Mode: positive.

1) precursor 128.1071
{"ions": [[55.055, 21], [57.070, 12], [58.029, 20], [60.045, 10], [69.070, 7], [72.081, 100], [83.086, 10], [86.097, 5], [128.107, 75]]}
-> Ion formula C7H14NO+; adduct and structure open. It comes off at 236 s.
Annotated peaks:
- 128.107 C7H14NO+ precursor
- 86.097 C5H12N+ loss of C2H2O
- 83.086 C6H11+ loss of CH3NO
- 72.081 C4H10N+ loss of C3H4O
- 69.070 C5H9+ loss of C2H5NO
- 60.045 C2H6NO+ loss of C5H8
- 58.029 C2H4NO+ loss of C5H10
- 57.070 C4H9+ loss of C3H5NO
- 55.055 C4H7+ loss of C3H7NO

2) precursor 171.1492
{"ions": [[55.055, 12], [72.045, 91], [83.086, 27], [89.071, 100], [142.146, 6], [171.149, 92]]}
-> Likely formula C9H18N2O ([M+H]+, ion C9H19N2O+). It comes off at 238 s.
Structure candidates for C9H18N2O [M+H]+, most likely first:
- 3-Cyclohexyl-1,1-dimethylurea, CN(C)C(=O)NC1CCCCC1 0.28
- none of these 0.72
Annotated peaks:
- 171.149 C9H19N2O+ precursor
- 89.071 C3H9N2O+ loss of C6H10
- 83.086 C6H11+ loss of C3H8N2O
- 72.045 C3H6NO+ loss of C6H13N
- 55.055 C4H7+

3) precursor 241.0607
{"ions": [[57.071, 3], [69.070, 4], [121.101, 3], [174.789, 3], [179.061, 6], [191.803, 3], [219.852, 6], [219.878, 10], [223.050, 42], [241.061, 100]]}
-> Likely formula C13H8N2O3 ([M+H]+, ion C13H9N2O3+). It comes off at 240 s.
Structure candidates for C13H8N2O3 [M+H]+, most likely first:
- 2-Hydroxyphenanzine-1-Carboxylic acid, O=C(O)c1c2[nH]c3ccccc3nc-2ccc1=O 0.13
- 6-hydroxyphenazine-1-carboxylic acid, O=C(O)c1cccc2nc3c(O)cccc3nc12 0.06
- none of these 0.81
Annotated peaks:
- 241.061 C13H9N2O3+ precursor
- 223.050 C13H7N2O2+ loss of H2O
- 179.061 C12H7N2+ loss of CH2O3

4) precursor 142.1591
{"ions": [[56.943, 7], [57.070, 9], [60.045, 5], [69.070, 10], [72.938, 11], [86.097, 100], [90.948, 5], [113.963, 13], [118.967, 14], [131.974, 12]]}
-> Ion formula C9H20N+; adduct and structure open. It comes off at 241 s.
Annotated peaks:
- 86.097 C5H12N+ loss of C4H8
- 69.070 C5H9+ loss of C4H11N
- 57.070 C4H9+ loss of C5H11N

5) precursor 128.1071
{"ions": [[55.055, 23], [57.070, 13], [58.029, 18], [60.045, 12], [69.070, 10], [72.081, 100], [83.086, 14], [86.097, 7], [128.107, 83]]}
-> Ion formula C7H14NO+; adduct and structure open. It comes off at 242 s.
Annotated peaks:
- 128.107 C7H14NO+ precursor
- 86.097 C5H12N+ loss of C2H2O
- 83.086 C6H11+ loss of CH3NO
- 72.081 C4H10N+ loss of C3H4O
- 69.070 C5H9+ loss of C2H5NO
- 60.045 C2H6NO+ loss of C5H8
- 58.029 C2H4NO+ loss of C5H10
- 57.070 C4H9+ loss of C3H5NO
- 55.055 C4H7+ loss of C3H7NO

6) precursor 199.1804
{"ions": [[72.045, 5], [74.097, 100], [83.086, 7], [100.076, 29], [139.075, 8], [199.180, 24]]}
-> Likely formula C11H22N2O ([M+H]+, ion C11H23N2O+). Likely class: Organic carbonic acids and derivatives. It comes off at 242 s.
Structure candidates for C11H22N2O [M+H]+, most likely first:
- 3-cyclohexyl-1,1-diethylurea, CCN(CC)C(=O)NC1CCCCC1 0.20
- none of these 0.80
Annotated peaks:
- 199.180 C11H23N2O+ precursor
- 100.076 C5H10NO+ loss of C6H13N
- 83.086 C6H11+
- 74.097 C4H12N+
- 72.045 C3H6NO+

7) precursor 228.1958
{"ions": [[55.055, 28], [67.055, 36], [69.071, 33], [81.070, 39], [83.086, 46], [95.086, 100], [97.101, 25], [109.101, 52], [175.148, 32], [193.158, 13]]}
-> Ion formula C13H26NO2+; adduct and structure open. It comes off at 244 s.
Annotated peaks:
- 193.158 C13H21O+ loss of H2O + NH3
- 175.148 C13H19+ loss of 2 H2O + NH3
- 109.101 C8H13+
- 97.101 C7H13+
- 95.086 C7H11+
- 83.086 C6H11+
- 81.070 C6H9+
- 69.071 C5H9+
- 67.055 C5H7+
- 55.055 C4H7+

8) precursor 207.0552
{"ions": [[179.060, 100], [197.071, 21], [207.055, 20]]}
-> Best structure, with high confidence: phenazine-1-carboxylic acid, O=C(O)c1cccc2nc3ccccc3nc12 (C13H8N2O2, [M+H-H2O]+). It comes off at 244 s.
Structure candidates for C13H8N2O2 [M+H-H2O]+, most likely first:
- phenazine-1-carboxylic acid, O=C(O)c1cccc2nc3ccccc3nc12 0.96
- none of these 0.04
Annotated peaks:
- 207.055 C13H7N2O+ precursor
- 179.060 C12H7N2+ loss of CO

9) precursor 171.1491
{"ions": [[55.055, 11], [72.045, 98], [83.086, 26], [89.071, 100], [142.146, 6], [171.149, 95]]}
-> Likely formula C9H18N2O ([M+H]+, ion C9H19N2O+). It comes off at 249 s.
Structure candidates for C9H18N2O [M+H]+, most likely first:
- 3-Cyclohexyl-1,1-dimethylurea, CN(C)C(=O)NC1CCCCC1 0.28
- none of these 0.72
Annotated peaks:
- 171.149 C9H19N2O+ precursor
- 89.071 C3H9N2O+ loss of C6H10
- 83.086 C6H11+ loss of C3H8N2O
- 72.045 C3H6NO+ loss of C6H13N
- 55.055 C4H7+

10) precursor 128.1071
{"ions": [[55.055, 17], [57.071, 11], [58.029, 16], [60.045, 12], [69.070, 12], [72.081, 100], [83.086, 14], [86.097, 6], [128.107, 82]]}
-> Ion formula C7H14NO+; adduct and structure open. It comes off at 252 s.
Annotated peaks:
- 128.107 C7H14NO+ precursor
- 86.097 C5H12N+ loss of C2H2O
- 83.086 C6H11+ loss of CH3NO
- 72.081 C4H10N+ loss of C3H4O
- 69.070 C5H9+ loss of C2H5NO
- 60.045 C2H6NO+ loss of C5H8
- 58.029 C2H4NO+ loss of C5H10
- 57.071 C4H9+ loss of C3H5NO
- 55.055 C4H7+ loss of C3H7NO

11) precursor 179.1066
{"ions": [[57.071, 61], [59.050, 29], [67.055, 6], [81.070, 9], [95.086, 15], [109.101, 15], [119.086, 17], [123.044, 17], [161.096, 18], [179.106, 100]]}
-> Ion formula C11H15O2+; adduct and structure open. May be an in-source fragment. It comes off at 253 s.
Annotated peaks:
- 179.106 C11H15O2+ precursor
- 161.096 C11H13O+ loss of H2O
- 123.044 C7H7O2+ loss of C4H8
- 119.086 C9H11+ loss of C2H4O2
- 109.101 C8H13+ loss of C3H2O2
- 95.086 C7H11+ loss of C4H4O2
- 81.070 C6H9+ loss of C5H6O2
- 67.055 C5H7+
- 59.050 C3H7O+
- 57.071 C4H9+

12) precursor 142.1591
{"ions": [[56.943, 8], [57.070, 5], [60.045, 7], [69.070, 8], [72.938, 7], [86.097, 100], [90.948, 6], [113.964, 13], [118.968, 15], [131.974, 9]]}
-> Ion formula C9H20N+; adduct and structure open. It comes off at 253 s.
Annotated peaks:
- 86.097 C5H12N+ loss of C4H8
- 69.070 C5H9+ loss of C4H11N
- 57.070 C4H9+ loss of C5H11N

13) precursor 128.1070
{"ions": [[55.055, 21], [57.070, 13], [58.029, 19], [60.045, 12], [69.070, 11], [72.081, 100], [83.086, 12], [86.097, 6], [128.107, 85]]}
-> Ion formula C7H14NO+; adduct and structure open. It comes off at 257 s.
Annotated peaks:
- 128.107 C7H14NO+ precursor
- 86.097 C5H12N+ loss of C2H2O
- 83.086 C6H11+ loss of CH3NO
- 72.081 C4H10N+ loss of C3H4O
- 69.070 C5H9+ loss of C2H5NO
- 60.045 C2H6NO+ loss of C5H8
- 58.029 C2H4NO+ loss of C5H10
- 57.070 C4H9+ loss of C3H5NO
- 55.055 C4H7+ loss of C3H7NO

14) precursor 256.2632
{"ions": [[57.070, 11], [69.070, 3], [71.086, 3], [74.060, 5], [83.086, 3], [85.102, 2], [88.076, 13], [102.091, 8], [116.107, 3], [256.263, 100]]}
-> Neutral formula C16H33NO ([M+H]+); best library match Palmitamide, SMILES CCCCCCCCCCCCCCCC(N)=O. In shorthand, FA 16:0 amide. Branching and double-bond position are not determined by this spectrum. Belongs to Fatty Acyls. It comes off at 259 s.
Annotated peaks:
- 256.263 C16H34NO+ precursor
- 116.107 C6H14NO+
- 102.091 C5H12NO+
- 88.076 C4H10NO+
- 85.102 C6H13+
- 83.086 C6H11+
- 74.060 C3H8NO+
- 71.086 C5H11+
- 69.070 C5H9+
- 57.070 C4H9+

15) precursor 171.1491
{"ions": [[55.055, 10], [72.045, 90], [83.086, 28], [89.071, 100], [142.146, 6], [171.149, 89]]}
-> Likely formula C9H18N2O ([M+H]+, ion C9H19N2O+). It comes off at 262 s.
Structure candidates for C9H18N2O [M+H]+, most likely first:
- 3-Cyclohexyl-1,1-dimethylurea, CN(C)C(=O)NC1CCCCC1 0.28
- none of these 0.72
Annotated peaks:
- 171.149 C9H19N2O+ precursor
- 89.071 C3H9N2O+ loss of C6H10
- 83.086 C6H11+ loss of C3H8N2O
- 72.045 C3H6NO+ loss of C6H13N
- 55.055 C4H7+

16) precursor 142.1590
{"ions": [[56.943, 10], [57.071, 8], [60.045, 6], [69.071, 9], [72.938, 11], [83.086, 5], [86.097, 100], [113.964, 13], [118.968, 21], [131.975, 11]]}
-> Ion formula C9H20N+; adduct and structure open. It comes off at 264 s.
Annotated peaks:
- 86.097 C5H12N+ loss of C4H8
- 83.086 C6H11+ loss of C3H9N
- 69.071 C5H9+ loss of C4H11N
- 57.071 C4H9+ loss of C5H11N

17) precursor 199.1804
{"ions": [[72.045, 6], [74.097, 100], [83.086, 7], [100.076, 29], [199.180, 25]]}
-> Likely formula C11H22N2O ([M+H]+, ion C11H23N2O+). Likely class: Organic carbonic acids and derivatives. It comes off at 268 s.
Structure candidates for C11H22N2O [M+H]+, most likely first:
- 3-cyclohexyl-1,1-diethylurea, CCN(CC)C(=O)NC1CCCCC1 0.20
- none of these 0.80
Annotated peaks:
- 199.180 C11H23N2O+ precursor
- 100.076 C5H10NO+ loss of C6H13N
- 83.086 C6H11+
- 74.097 C4H12N+
- 72.045 C3H6NO+

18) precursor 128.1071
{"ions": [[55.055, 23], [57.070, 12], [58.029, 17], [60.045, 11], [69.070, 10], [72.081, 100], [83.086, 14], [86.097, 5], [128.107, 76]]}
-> Ion formula C7H14NO+; adduct and structure open. It comes off at 270 s.
Annotated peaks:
- 128.107 C7H14NO+ precursor
- 86.097 C5H12N+ loss of C2H2O
- 83.086 C6H11+ loss of CH3NO
- 72.081 C4H10N+ loss of C3H4O
- 69.070 C5H9+ loss of C2H5NO
- 60.045 C2H6NO+ loss of C5H8
- 58.029 C2H4NO+ loss of C5H10
- 57.070 C4H9+ loss of C3H5NO
- 55.055 C4H7+ loss of C3H7NO

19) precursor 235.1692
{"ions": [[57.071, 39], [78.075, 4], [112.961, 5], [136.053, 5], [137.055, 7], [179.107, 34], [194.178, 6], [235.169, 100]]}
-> Likely formula C15H22O2 ([M+H]+, ion C15H23O2+). It comes off at 270 s.
Structure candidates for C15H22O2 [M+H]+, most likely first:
- 3,5-Ditert-butyl-4-hydroxybenzaldehyde, CC(C)(C)c1cc(C=O)cc(C(C)(C)C)c1O 0.49
- 3,5-Di-tert-butylsalicylaldehyde, CC(C)(C)c1cc(C=O)c(O)c(C(C)(C)C)c1 0.07
- 2-methyl-5-(2-methylpropyl)-2-propan-2-yl-1,3-benzodioxole, CC(C)Cc1ccc2c(c1)OC(C)(C(C)C)O2 0.03
- none of these 0.41
Annotated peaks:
- 235.169 C15H23O2+ precursor
- 179.107 C11H15O2+ loss of C4H8
- 136.053 C8H8O2+•
- 57.071 C4H9+

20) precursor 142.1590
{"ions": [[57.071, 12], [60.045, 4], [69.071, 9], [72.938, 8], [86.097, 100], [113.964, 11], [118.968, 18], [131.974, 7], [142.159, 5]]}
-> Ion formula C9H20N+; adduct and structure open. It comes off at 271 s.
Annotated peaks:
- 142.159 C9H20N+ precursor
- 86.097 C5H12N+ loss of C4H8
- 69.071 C5H9+ loss of C4H11N
- 57.071 C4H9+ loss of C5H11N

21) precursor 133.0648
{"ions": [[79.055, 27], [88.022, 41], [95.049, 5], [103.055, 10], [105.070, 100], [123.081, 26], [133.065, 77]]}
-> Ion formula C9H9O+; adduct and structure open. May be an in-source fragment. It comes off at 272 s.
Annotated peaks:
- 133.065 C9H9O+ precursor
- 105.070 C8H9+ loss of CO
- 103.055 C8H7+ loss of CH2O
- 95.049 C6H7O+ loss of C3H2
- 79.055 C6H7+ loss of C3H2O

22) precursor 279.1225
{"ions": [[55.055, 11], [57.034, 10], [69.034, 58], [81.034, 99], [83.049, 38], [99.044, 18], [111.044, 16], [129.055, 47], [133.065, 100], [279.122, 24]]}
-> Ion formula C15H19O5+; adduct and structure open. It comes off at 272 s.
Annotated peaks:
- 279.122 C15H19O5+ precursor
- 133.065 C9H9O+
- 129.055 C6H9O3+
- 111.044 C6H7O2+
- 99.044 C5H7O2+
- 83.049 C5H7O+
- 81.034 C5H5O+
- 69.034 C4H5O+
- 57.034 C3H5O+
- 55.055 C4H7+

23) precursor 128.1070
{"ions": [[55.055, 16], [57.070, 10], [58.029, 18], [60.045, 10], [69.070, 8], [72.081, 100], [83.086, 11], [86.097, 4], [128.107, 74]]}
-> Ion formula C7H14NO+; adduct and structure open. It comes off at 276 s.
Annotated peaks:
- 128.107 C7H14NO+ precursor
- 86.097 C5H12N+ loss of C2H2O
- 83.086 C6H11+ loss of CH3NO
- 72.081 C4H10N+ loss of C3H4O
- 69.070 C5H9+ loss of C2H5NO
- 60.045 C2H6NO+ loss of C5H8
- 58.029 C2H4NO+ loss of C5H10
- 57.070 C4H9+ loss of C3H5NO
- 55.055 C4H7+ loss of C3H7NO

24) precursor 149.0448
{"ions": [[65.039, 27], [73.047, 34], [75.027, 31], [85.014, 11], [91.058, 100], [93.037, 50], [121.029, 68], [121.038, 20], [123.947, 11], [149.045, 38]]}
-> No confident match or formula. It comes off at 277 s.

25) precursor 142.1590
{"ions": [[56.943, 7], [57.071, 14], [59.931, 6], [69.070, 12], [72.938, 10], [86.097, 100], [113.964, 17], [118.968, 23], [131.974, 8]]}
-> Ion formula C9H20N+; adduct and structure open. It comes off at 277 s.
Annotated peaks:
- 86.097 C5H12N+ loss of C4H8
- 69.070 C5H9+ loss of C4H11N
- 57.071 C4H9+ loss of C5H11N

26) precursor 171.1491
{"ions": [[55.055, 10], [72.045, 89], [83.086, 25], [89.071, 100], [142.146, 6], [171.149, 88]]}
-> Likely formula C9H18N2O ([M+H]+, ion C9H19N2O+). It comes off at 278 s.
Structure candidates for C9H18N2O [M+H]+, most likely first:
- 3-Cyclohexyl-1,1-dimethylurea, CN(C)C(=O)NC1CCCCC1 0.28
- none of these 0.72
Annotated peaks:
- 171.149 C9H19N2O+ precursor
- 89.071 C3H9N2O+ loss of C6H10
- 83.086 C6H11+ loss of C3H8N2O
- 72.045 C3H6NO+ loss of C6H13N
- 55.055 C4H7+

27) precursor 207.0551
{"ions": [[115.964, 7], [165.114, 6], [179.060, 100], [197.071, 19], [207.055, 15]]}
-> Best structure, with high confidence: phenazine-1-carboxylic acid, O=C(O)c1cccc2nc3ccccc3nc12 (C13H8N2O2, [M+H-H2O]+). It comes off at 280 s.
Structure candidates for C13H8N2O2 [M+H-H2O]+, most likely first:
- phenazine-1-carboxylic acid, O=C(O)c1cccc2nc3ccccc3nc12 0.96
- none of these 0.04
Annotated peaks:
- 207.055 C13H7N2O+ precursor
- 179.060 C12H7N2+ loss of CO

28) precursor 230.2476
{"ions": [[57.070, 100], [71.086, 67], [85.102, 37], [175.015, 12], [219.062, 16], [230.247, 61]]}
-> Ion formula C14H32NO+; adduct and structure open. It comes off at 281 s.
Annotated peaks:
- 230.247 C14H32NO+ precursor
- 85.102 C6H13+
- 71.086 C5H11+
- 57.070 C4H9+

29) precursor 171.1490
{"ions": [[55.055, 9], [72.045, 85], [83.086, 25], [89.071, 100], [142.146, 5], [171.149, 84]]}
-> Likely formula C9H18N2O ([M+H]+, ion C9H19N2O+). It comes off at 283 s.
Structure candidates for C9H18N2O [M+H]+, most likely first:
- 3-Cyclohexyl-1,1-dimethylurea, CN(C)C(=O)NC1CCCCC1 0.28
- none of these 0.72
Annotated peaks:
- 171.149 C9H19N2O+ precursor
- 89.071 C3H9N2O+ loss of C6H10
- 83.086 C6H11+ loss of C3H8N2O
- 72.045 C3H6NO+ loss of C6H13N
- 55.055 C4H7+

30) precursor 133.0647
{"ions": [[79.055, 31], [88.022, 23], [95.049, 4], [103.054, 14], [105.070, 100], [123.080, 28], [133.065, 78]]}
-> Ion formula C9H9O+; adduct and structure open. Likely class: Benzene and substituted derivatives. It comes off at 283 s.
Annotated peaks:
- 133.065 C9H9O+ precursor
- 105.070 C8H9+ loss of CO
- 103.054 C8H7+ loss of CH2O
- 95.049 C6H7O+ loss of C3H2
- 79.055 C6H7+ loss of C3H2O

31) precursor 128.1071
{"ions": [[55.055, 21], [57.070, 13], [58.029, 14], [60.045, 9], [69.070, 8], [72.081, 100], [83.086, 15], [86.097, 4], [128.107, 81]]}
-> Ion formula C7H14NO+; adduct and structure open. It comes off at 285 s.
Annotated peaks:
- 128.107 C7H14NO+ precursor
- 86.097 C5H12N+ loss of C2H2O
- 83.086 C6H11+ loss of CH3NO
- 72.081 C4H10N+ loss of C3H4O
- 69.070 C5H9+ loss of C2H5NO
- 60.045 C2H6NO+ loss of C5H8
- 58.029 C2H4NO+ loss of C5H10
- 57.070 C4H9+ loss of C3H5NO
- 55.055 C4H7+ loss of C3H7NO

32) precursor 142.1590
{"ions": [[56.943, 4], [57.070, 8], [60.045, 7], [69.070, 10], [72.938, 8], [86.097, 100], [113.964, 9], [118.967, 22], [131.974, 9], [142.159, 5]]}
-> Ion formula C9H20N+; adduct and structure open. It comes off at 287 s.
Annotated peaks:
- 142.159 C9H20N+ precursor
- 86.097 C5H12N+ loss of C4H8
- 69.070 C5H9+ loss of C4H11N
- 57.070 C4H9+ loss of C5H11N

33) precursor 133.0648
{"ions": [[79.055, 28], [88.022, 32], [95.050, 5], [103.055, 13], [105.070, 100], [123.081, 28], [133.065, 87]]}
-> Ion formula C9H9O+; adduct and structure open. It comes off at 288 s.
Annotated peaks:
- 133.065 C9H9O+ precursor
- 105.070 C8H9+ loss of CO
- 103.055 C8H7+ loss of CH2O
- 95.050 C6H7O+ loss of C3H2
- 79.055 C6H7+ loss of C3H2O

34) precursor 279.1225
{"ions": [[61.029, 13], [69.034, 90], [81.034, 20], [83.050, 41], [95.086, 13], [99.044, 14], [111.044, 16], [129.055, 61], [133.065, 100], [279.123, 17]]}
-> Ion formula C15H19O5+; adduct and structure open. It comes off at 289 s.
Annotated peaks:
- 279.123 C15H19O5+ precursor
- 133.065 C9H9O+
- 129.055 C6H9O3+
- 111.044 C6H7O2+
- 99.044 C5H7O2+
- 95.086 C7H11+
- 83.050 C5H7O+
- 81.034 C5H5O+
- 69.034 C4H5O+
- 61.029 C2H5O2+

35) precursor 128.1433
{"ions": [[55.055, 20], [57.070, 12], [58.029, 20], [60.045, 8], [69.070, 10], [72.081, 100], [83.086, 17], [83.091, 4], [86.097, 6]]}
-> Likely formula C8H17N ([M+H]+, ion C8H18N+). It comes off at 291 s.
Annotated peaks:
- 86.097 C5H12N+ loss of C3H6
- 83.086 C6H11+ loss of C2H7N
- 72.081 C4H10N+ loss of C4H8
- 69.070 C5H9+ loss of C3H9N
- 57.070 C4H9+ loss of C4H9N
- 55.055 C4H7+ loss of C4H11N

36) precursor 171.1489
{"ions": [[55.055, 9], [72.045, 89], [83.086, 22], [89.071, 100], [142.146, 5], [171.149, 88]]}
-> Likely formula C9H18N2O ([M+H]+, ion C9H19N2O+). It comes off at 294 s.
Structure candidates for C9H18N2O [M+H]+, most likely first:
- 3-Cyclohexyl-1,1-dimethylurea, CN(C)C(=O)NC1CCCCC1 0.28
- none of these 0.72
Annotated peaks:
- 171.149 C9H19N2O+ precursor
- 89.071 C3H9N2O+ loss of C6H10
- 83.086 C6H11+ loss of C3H8N2O
- 72.045 C3H6NO+ loss of C6H13N
- 55.055 C4H7+

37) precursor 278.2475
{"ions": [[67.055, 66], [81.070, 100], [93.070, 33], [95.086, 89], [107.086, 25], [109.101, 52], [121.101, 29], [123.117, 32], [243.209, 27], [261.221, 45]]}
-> Ion formula C18H32NO+; adduct and structure open. Likely class: Fatty Acyls. It comes off at 297 s.
Annotated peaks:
- 261.221 C18H29O+ loss of NH3
- 123.117 C9H15+
- 121.101 C9H13+
- 109.101 C8H13+
- 107.086 C8H11+
- 95.086 C7H11+
- 93.070 C7H9+
- 81.070 C6H9+
- 67.055 C5H7+

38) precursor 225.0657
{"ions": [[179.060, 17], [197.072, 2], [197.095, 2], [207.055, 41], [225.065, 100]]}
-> Ion formula C13H9N2O2+; adduct and structure open. Likely class: Diazanaphthalenes. It comes off at 302 s.
Annotated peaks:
- 225.065 C13H9N2O2+ precursor
- 207.055 C13H7N2O+ loss of H2O
- 197.072 C12H9N2O+ loss of CO
- 179.060 C12H7N2+ loss of CH2O2

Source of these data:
Listed for the study as a whole: Pseudomonas fluorescens CHA0, Pseudomonas donghuensis, Pseudomonas chlororaphis
Acquired on: Q Exactive HF
Preparation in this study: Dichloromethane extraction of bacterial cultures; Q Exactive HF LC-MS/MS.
Extract: dichloromethane
Project: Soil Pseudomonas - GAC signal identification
